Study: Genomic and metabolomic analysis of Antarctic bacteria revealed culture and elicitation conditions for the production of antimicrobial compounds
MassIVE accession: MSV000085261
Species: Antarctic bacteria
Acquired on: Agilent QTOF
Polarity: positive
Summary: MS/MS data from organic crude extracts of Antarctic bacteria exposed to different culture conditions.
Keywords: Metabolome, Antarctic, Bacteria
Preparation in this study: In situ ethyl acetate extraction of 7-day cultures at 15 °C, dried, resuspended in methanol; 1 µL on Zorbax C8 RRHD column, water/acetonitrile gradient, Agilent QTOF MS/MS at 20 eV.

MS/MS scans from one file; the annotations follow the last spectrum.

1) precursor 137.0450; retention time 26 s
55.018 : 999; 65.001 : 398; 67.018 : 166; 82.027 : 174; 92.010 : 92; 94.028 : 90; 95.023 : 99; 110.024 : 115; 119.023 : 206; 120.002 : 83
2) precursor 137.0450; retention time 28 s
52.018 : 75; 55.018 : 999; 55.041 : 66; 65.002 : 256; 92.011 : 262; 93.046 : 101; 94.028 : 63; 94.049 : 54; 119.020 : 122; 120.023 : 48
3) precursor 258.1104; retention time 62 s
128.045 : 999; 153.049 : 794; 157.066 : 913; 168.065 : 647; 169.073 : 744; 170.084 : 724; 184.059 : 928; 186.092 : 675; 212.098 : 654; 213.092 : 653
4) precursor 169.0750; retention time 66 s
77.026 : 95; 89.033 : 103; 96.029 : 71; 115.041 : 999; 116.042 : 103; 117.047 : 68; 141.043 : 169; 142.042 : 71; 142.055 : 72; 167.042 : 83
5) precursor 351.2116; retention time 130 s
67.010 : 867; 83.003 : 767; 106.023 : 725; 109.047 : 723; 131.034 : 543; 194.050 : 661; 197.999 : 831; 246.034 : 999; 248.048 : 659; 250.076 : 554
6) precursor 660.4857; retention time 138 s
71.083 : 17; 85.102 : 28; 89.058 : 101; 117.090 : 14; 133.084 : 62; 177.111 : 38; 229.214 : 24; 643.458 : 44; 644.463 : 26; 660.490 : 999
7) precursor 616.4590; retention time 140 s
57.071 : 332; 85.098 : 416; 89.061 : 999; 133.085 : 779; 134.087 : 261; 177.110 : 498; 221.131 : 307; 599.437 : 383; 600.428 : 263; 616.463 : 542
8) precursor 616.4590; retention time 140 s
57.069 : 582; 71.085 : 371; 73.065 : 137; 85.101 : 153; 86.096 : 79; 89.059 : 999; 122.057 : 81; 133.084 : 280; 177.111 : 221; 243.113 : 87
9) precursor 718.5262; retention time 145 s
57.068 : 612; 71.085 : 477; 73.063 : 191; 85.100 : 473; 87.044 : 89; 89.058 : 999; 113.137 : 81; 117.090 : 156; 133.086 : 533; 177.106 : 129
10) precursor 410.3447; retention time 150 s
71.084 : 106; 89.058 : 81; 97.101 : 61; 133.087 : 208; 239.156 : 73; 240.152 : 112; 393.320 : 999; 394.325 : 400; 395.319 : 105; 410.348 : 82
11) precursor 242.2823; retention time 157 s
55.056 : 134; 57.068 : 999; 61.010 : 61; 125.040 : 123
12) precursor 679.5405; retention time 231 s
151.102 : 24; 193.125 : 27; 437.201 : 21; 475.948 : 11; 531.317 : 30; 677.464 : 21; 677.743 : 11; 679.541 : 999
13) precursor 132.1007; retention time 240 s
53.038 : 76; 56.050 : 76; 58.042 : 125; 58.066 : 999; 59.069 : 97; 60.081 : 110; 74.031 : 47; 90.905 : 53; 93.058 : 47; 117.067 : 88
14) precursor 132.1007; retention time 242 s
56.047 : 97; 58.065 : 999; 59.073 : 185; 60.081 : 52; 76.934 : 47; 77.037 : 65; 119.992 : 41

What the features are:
1 (137.0450): Ion C5H5N4O+, likely [M+H]+ of C5H4N4O; structure open.
Peaks: 55.018 C3H3O+ loss of C2H2N4; 95.023 C4H3N2O+ loss of CH2N2
2 (137.0450): Ion C5H5N4O+, likely [M+H]+ of C5H4N4O; structure open.
Peaks: 52.018 C3H2N+ loss of C2H3N3O; 55.018 C3H3O+ loss of C2H2N4
3 (258.1104): No annotation.
4 (169.0750): Ion C11H9N2+, likely [M+H]+ of C11H8N2; structure open.
Peaks: 141.043 C9H5N2+ loss of C2H4
Structure candidates for C11H8N2 [M+H]+, most likely first: Norharman, c1ccc2c(c1)[nH]c1cnccc12, p=36%; 5-Carboline, c1ccc2c(c1)[nH]c1ccncc12, p=5%; Carboline, c1ccc2c(c1)[nH]c1ncccc12, p=4%; N#CC1C2=CC=NC2=CC2=CCC21, p=3%; not listed, p=52%
5 (351.2116): Not annotated.
6 (660.4857): Ion C32H70NO12+, likely [M+NH4]+ of C32H66O12; structure open.
Peaks: 85.102 C6H13+; 89.058 C4H9O2+; 117.090 C6H13O2+; 133.084 C6H13O3+; 177.111 C8H17O4+; 229.214 C14H29O2+; 643.458 C32H67O12+ loss of NH3; 660.490 C32H70NO12+ (precursor)
Structure candidates for C32H66O12 [M+NH4]+, most likely first: CCCCCCCCCCOCCOCCOCCOCCOCCOCCOCCOCCOCCOCCOCCO, p=44%; not listed, p=56%
7 (616.4590): Composition C30H66NO11+; not identified further.
Peaks: 57.071 C4H9+; 89.061 C4H9O2+; 133.085 C6H13O3+; 177.110 C8H17O4+; 221.131 C17H17+; 599.437 C30H63O11+ loss of NH3; 600.428 C29H62NO11+ loss of CH4; 616.463 C30H66NO11+ (precursor)
8 (616.4590): Ion C30H66NO11+, likely [M+NH4]+ of C30H62O11; structure open.
Peaks: 57.069 C4H9+; 71.085 C5H11+; 73.065 C4H9O+; 85.101 C6H13+; 89.059 C4H9O2+; 133.084 C6H13O3+; 177.111 C8H17O4+
Structure candidates for C30H62O11 [M+NH4]+, most likely first: CCCCCCCCCCOCCOCCOCCOCCOCCOCCOCCOCCOCCOCCO, p=46%; not listed, p=54%
9 (718.5262): Ion C35H76NO13+, likely [M+NH4]+ of C35H72O13; structure open.
Peaks: 57.068 C4H9+; 71.085 C5H11+; 73.063 C4H9O+; 85.100 C6H13+; 87.044 C4H7O2+; 89.058 C4H9O2+; 117.090 C6H13O2+; 133.086 C6H13O3+
Structure candidates for C35H72O13 [M+NH4]+, most likely first: CCCCCCCCCCCOCCOCCOCCOCCOCCOCCOCCOCCOCCOCCOCCOCCO, p=48%; not listed, p=52%
10 (410.3447): Ion C21H48NO6+, likely [M+NH4]+ of C21H44O6; structure open.
Peaks: 71.084 C5H11+; 97.101 C7H13+; 393.320 C21H45O6+ loss of NH3; 410.348 C21H48NO6+ (precursor)
Structure candidates for C21H44O6 [M+NH4]+, most likely first: 2-[2-[2-[2-(2-undecoxyethoxy)ethoxy]ethoxy]ethoxy]ethanol, CCCCCCCCCCCOCCOCCOCCOCCOCCO, p=45%; CC(C)CCCCCCCCOCCOCCOCCOCCOCCO, p=9%; CCC(C)CCCCCCCOCCOCCOCCOCCOCCO, p=7%; CCCCCCCC(C)CCOCCOCCOCCOCCOCCO, p=4%; not listed, p=35%
11 (242.2823): Composition C16H36N+; not identified further.
Peaks: 57.068 C4H9+
12 (679.5405): Unassigned.
13 (132.1007): Composition C6H14NO2+; not identified further.
Peaks: 53.038 C4H5+ loss of C2H9NO2; 56.050 C3H6N+ loss of C3H8O2; 58.066 C3H8N+ loss of C3H6O2; 60.081 C3H10N+ loss of C3H4O2
Structure candidates, most likely first: (2-hydroxy-3-oxopropyl)-trimethylazanium, C[N+](C)(C)CC(O)C=O as [M]+, p=4%; acetyloxymethyl(trimethyl)azanium, CC(=O)OC[N+](C)(C)C as [M]+, p=4%; Beta-alanine betaine, C[N+](C)(C)CCC(=O)[O-] as [M]+, p=4%; not listed, p=88%
14 (132.1007): Composition C6H14NO2+; not identified further. Likely class: Organonitrogen compounds.
Peaks: 58.065 C3H8N+ loss of C3H6O2; 60.081 C3H10N+ loss of C3H4O2
Structure candidates for C6H13NO2 [M+H]+, most likely first: Beta-alanine betaine, C[N+](C)(C)CCC(=O)[O-], p=50%; not listed, p=50%
